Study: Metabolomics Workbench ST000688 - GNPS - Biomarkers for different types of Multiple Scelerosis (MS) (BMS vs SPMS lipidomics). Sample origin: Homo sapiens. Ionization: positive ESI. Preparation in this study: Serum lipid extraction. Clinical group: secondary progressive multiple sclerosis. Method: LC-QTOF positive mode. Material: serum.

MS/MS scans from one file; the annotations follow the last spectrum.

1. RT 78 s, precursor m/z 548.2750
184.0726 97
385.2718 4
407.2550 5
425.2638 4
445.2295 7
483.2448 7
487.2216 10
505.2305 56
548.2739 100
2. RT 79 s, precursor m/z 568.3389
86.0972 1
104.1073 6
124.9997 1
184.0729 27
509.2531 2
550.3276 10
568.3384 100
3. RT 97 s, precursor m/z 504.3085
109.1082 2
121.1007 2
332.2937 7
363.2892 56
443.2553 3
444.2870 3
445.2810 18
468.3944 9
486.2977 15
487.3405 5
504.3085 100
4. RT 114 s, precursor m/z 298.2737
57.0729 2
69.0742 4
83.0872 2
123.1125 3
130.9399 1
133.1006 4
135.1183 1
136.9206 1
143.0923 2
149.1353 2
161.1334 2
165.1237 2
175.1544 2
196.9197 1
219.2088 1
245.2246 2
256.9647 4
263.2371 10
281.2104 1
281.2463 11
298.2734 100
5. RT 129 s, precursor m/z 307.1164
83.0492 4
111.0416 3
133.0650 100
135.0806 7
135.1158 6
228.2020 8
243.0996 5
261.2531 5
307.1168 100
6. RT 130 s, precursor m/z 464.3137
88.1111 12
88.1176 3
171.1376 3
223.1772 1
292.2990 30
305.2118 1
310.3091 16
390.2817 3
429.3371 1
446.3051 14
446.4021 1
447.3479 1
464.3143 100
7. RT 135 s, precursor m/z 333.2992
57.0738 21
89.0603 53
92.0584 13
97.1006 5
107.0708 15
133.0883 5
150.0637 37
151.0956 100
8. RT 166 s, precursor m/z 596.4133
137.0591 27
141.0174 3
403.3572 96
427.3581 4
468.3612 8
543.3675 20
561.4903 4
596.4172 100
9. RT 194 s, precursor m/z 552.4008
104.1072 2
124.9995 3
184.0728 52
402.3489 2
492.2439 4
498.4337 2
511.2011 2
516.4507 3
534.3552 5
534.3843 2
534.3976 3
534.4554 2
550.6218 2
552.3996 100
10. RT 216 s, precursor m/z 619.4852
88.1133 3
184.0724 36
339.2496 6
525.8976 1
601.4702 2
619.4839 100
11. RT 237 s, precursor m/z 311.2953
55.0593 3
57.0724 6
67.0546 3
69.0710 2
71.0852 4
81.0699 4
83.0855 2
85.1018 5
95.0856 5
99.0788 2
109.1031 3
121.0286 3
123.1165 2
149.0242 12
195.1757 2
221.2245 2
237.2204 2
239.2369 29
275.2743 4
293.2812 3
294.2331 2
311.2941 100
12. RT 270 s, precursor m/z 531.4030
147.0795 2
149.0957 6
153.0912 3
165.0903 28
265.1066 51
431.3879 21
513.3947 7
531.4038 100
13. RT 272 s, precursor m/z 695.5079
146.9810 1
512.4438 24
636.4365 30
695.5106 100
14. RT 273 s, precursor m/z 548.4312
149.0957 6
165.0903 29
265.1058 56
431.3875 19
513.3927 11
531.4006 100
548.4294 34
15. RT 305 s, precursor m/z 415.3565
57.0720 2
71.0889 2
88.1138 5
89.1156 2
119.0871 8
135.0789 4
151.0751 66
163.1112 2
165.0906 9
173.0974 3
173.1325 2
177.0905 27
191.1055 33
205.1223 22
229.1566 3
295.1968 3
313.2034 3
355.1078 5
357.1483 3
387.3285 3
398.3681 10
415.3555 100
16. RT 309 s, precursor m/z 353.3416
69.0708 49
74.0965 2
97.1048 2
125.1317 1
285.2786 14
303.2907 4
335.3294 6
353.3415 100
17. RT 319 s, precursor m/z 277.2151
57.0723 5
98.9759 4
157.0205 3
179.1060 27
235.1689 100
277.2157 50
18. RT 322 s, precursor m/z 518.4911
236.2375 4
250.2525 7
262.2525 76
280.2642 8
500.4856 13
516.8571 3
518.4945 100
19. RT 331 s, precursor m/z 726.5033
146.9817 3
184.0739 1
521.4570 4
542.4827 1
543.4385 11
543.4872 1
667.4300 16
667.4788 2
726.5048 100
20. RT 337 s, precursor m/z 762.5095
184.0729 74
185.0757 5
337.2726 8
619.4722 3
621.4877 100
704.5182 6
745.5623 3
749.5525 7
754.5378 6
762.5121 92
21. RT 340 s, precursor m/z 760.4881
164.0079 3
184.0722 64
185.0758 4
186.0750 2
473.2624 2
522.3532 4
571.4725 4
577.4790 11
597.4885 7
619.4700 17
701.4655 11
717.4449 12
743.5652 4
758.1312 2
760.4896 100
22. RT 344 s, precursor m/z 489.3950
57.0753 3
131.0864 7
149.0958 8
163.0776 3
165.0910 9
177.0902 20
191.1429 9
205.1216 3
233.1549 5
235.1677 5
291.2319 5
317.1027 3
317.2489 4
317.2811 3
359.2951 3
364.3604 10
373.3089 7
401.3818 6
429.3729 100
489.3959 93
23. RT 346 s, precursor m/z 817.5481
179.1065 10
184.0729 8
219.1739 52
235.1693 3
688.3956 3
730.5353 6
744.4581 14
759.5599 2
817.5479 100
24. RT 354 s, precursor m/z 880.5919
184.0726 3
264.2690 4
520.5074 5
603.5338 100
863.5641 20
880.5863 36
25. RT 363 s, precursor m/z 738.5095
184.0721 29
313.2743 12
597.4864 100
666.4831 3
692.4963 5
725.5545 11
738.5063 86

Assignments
1 (548.2750): Ion formula C27H44NNaO7P+; adduct and structure open. Class: Glycerophospholipids.
Assigned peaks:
- 407.2550 C25H36NaO3+
- 445.2295 C20H39NaO7P+
- 483.2448 C23H41NaO7P+
- 487.2216 C25H37NaO6P+
- 505.2305 C25H39NaO7P+
- 548.2739 C27H44NNaO7P+ precursor
2 (568.3389): Lipid: LPC 22:6 (C30H50NO7P, [M+H]+).
Assigned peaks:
- 104.1073 C5H14NO+
- 184.0729 C5H15NO4P+
- 550.3276 C30H49NO6P+
- 568.3384 C30H51NO7P+ precursor
3 (504.3085): LPE 20:3, C25H46NO7P, [M+H]+; lysophosphatidylethanolamine by its class-specific fragments. The chain is known only by its carbons and double bonds.
Assigned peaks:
- 332.2937 C22H38NO+
- 363.2892 C23H39O3+
- 443.2553 C23H40O6P+
- 444.2870 C23H43NO5P+
- 486.2977 C25H45NO6P+
- 504.3085 C25H47NO7P+ precursor
4 (298.2737): Ion formula C18H36NO2+; adduct and structure open. (p = 0.98).
Assigned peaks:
- 133.1006 C10H13+
- 245.2246 C18H29+
- 263.2371 C18H31O+
- 281.2463 C18H33O2+
- 298.2734 C18H36NO2+ precursor
5 (307.1164): Ion formula C16H19O6+; adduct and structure open. (p = 0.96).
Assigned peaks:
- 133.0650 C9H9O+
- 135.0806 C9H11O+
- 135.1158 C10H15+
- 307.1168 C16H19O6+ precursor
6 (464.3137): [M+H]+ of LPE O-18:2, C23H46NO6P. (p = 0.92).
Assigned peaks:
- 88.1111 C5H14N+
- 171.1376 C10H19O2+
- 292.2990 C20H38N+
- 310.3091 C20H40NO+
- 446.3051 C23H45NO5P+
- 464.3143 C23H47NO6P+ precursor
7 (333.2992): Ion C19H41O4+, likely [M+H]+ of C19H40O4; structure open. Class: Organooxygen compounds. (p = 0.93).
Structure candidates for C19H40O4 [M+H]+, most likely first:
- 0.46 2-[2-(2-tridecoxyethoxy)ethoxy]ethanol, CCCCCCCCCCCCCOCCOCCOCCO
- 0.04 2-[2-[2-(11-methyldodecoxy)ethoxy]ethoxy]ethanol, CC(C)CCCCCCCCCCOCCOCCOCCO
- 0.50 none of these
Assigned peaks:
- 97.1006 C7H13+
- 107.0708 C4H11O3+
- 151.0956 C6H15O4+
8 (596.4133): Ion C33H58NO8+, likely [M+NH4]+ of C33H54O8; structure open. (p = 0.96).
Assigned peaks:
- 137.0591 C8H9O2+
- 403.3572 C27H47O2+
- 427.3581 C29H47O2+
- 543.3675 C33H51O6+
- 596.4172 C33H58NO8+ precursor
9 (552.4008): Level 3: LPC 20:0 | C28H58NO7P | [M+H]+.
Assigned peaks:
- 104.1072 C5H14NO+
- 124.9995 C2H6O4P+
- 184.0728 C5H15NO4P+
- 552.3996 C28H59NO7P+ precursor
10 (619.4852): Ion C33H68N2O6P+, likely [M+H]+ of C33H67N2O6P; structure open. Class: Sphingolipids.
Assigned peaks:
- 184.0724 C5H15NO4P+
- 601.4702 C33H66N2O5P+
- 619.4839 C33H68N2O6P+ precursor
11 (311.2953): Ion formula C20H39O2+; adduct and structure open.
Assigned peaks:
- 67.0546 C5H7+
- 71.0852 C5H11+
- 81.0699 C6H9+
- 83.0855 C6H11+
- 85.1018 C6H13+
- 95.0856 C7H11+
- 123.1165 C9H15+
- 237.2204 C16H29O+
- 239.2369 C16H31O+
- 275.2743 C20H35+
- 311.2941 C20H39O2+ precursor
12 (531.4030): Level 2: vitamin e succinate | C33H54O5 | [M+H]+ | Cc1c(C)c(OC(=O)CCC(=O)O)c(C)c2c1OC(C)(CCCC(C)CCCC(C)CCCC(C)C)CC2 Chain, branch and double-bond positions are not determined. Class: Prenol lipids. Co-elutes with 14, which gives this ion as a fragment: possibly formed in the source.
Assigned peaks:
- 147.0795 C10H11O+
- 149.0957 C10H13O+
- 153.0912 C9H13O2+
- 165.0903 C10H13O2+
- 265.1066 C14H17O5+
- 431.3879 C29H51O2+
- 513.3947 C33H53O4+
- 531.4038 C33H55O5+ precursor
13 (695.5079): [M+Na]+ of SM 32:2;O2, C37H73N2O6P.
Assigned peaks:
- 636.4365 C34H64NNaO6P+
- 695.5106 C37H73N2NaO6P+ precursor
14 (548.4312): [M+NH4]+ of C33H54O5: vitamin e succinate, Cc1c(C)c2c(c(C)c1OC(=O)CCC(=O)O)CCC(C)(CCCC(C)CCCC(C)CCCC(C)C)O2, or an isomer much like it. Class: Prenol lipids.
Structure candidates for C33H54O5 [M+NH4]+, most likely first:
- 0.91 vitamin e succinate, Cc1c(C)c2c(c(C)c1OC(=O)CCC(=O)O)CCC(C)(CCCC(C)CCCC(C)CCCC(C)C)O2
- 0.09 none of these
Assigned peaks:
- 149.0957 C10H13O+
- 165.0903 C10H13O2+
- 265.1058 C14H17O5+
- 431.3875 C29H51O2+
- 513.3927 C33H53O4+
- 531.4006 C33H55O5+
- 548.4294 C33H58NO5+ precursor
15 (415.3565): Ion formula C28H47O2+; adduct and structure open.
Structure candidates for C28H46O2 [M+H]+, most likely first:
- 0.15 CC(C)=CCCC(C)CCCC(C)CCCC1(C)CCc2cc(O)c(C)c(C)c2O1
- 0.07 CC(C)=CCCC(C)CCCC(C)CCCC1(C)CCc2c(C)c(O)cc(C)c2O1
- 0.78 none of these
Assigned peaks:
- 151.0751 C9H11O2+
- 165.0906 C10H13O2+
- 177.0905 C11H13O2+
- 191.1055 C12H15O2+
- 205.1223 C13H17O2+
- 415.3555 C28H47O2+ precursor
16 (353.3416): Ion C23H45O2+, likely [M+H]+ of C23H44O2; structure open. Class: Fatty Acyls. (p = 0.78).
Structure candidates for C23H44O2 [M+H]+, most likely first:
- 0.21 3-methylbut-3-enyl octadecanoate, C=C(C)CCOC(=O)CCCCCCCCCCCCCCCCC
- 0.79 none of these
Assigned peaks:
- 69.0708 C5H9+
- 285.2786 C18H37O2+
- 335.3294 C23H43O+
- 353.3415 C23H45O2+ precursor
17 (277.2151): Ion C18H29O2+, likely [M+H]+ of C18H28O2; structure open. (p = 0.97).
Assigned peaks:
- 179.1060 C11H15O2+
- 235.1689 C15H23O2+
- 277.2157 C18H29O2+ precursor
18 (518.4911): Ion C34H64NO2+, likely [M+H-H2O]+ of C34H65NO3; structure open. (p = 0.96).
Assigned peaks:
- 236.2375 C16H30N+
- 250.2525 C17H32N+
- 262.2525 C18H32N+
- 280.2642 C18H34NO+
- 518.4945 C34H64NO2+ precursor
19 (726.5033): [M+Na]+ of PC 30:1, C38H74NO8P. (p = 0.98).
Assigned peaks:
- 146.9817 C2H5NaO4P+
- 521.4570 C33H61O4+
- 543.4872 C33H68O3P+
- 667.4300 C35H65NaO8P+
- 726.5048 C38H74NNaO8P+ precursor
20 (762.5095): Ion formula C43H73NO8P+; adduct and structure open. Class: Glycerophospholipids. (p = 0.99).
Assigned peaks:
- 184.0729 C5H15NO4P+
- 337.2726 C21H37O3+
- 621.4877 C41H65O4+
- 762.5121 C43H73NO8P+ precursor
21 (760.4881): Ion formula C41H72NNaO8P+; adduct and structure open.
Assigned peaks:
- 164.0079 C2H8NNaO4P+
- 717.4449 C39H67NaO8P+
- 760.4896 C41H72NNaO8P+ precursor
22 (489.3950): Ion formula C31H53O4+; adduct and structure open. (p = 0.98).
Assigned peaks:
- 131.0864 C10H11+
- 149.0958 C10H13O+
- 165.0910 C10H13O2+
- 177.0902 C11H13O2+
- 191.1429 C13H19O+
- 235.1677 C15H23O2+
- 291.2319 C19H31O2+
- 317.2489 C21H33O2+
- 373.3089 C25H41O2+
- 429.3729 C29H49O2+
- 489.3959 C31H53O4+ precursor
23 (817.5481): Ion formula C48H73N4O7+; adduct and structure open. Class: Benzene and substituted derivatives. (p = 0.94).
Structure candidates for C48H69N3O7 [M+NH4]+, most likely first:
- 0.08 CC(C)(C)c1cc(Cn2c(=O)n(Cc3cc(C(C)(C)C)c(O)c(C(C)(C)C)c3)c(=O)n(Cc3cc(C(C)(C)C)c(O)c(C(C)(C)CO)c3)c2=O)cc(C(C)(C)C)c1O (in silico)
- 0.06 CC(C)(C)c1cc(Cn2c(=O)n(Cc3cc(C(C)(C)C)c(O)c(C(C)(C)C)c3)c(=O)n(Cc3cc(C(C)(C)C)c(O)c(C(C)(C)C)c3O)c2=O)cc(C(C)(C)C)c1O (in silico)
- 0.86 none of these
Assigned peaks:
- 179.1065 C11H15O2+
- 184.0729 C9H12O4+•
- 219.1739 C15H23O+
- 235.1693 C15H23O2+
- 688.3956 C40H54N3O7+
- 744.4581 C44H62N3O7+
- 817.5479 C48H73N4O7+ precursor
24 (880.5919): phosphatidylinositol; PI 36:2; C45H83O13P; [M+NH4]+.
Assigned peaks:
- 520.5074 C34H66NO2+
- 603.5338 C39H71O4+
- 863.5641 C45H84O13P+
- 880.5863 C45H87NO13P+ precursor
25 (738.5095): Ion formula C41H73NO8P+; adduct and structure open. Class: Glycerophospholipids.
Assigned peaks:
- 184.0721 C5H15NO4P+
- 313.2743 C19H37O3+
- 597.4864 C39H65O4+
- 692.4963 C40H71NO6P+
- 738.5063 C41H73NO8P+ precursor
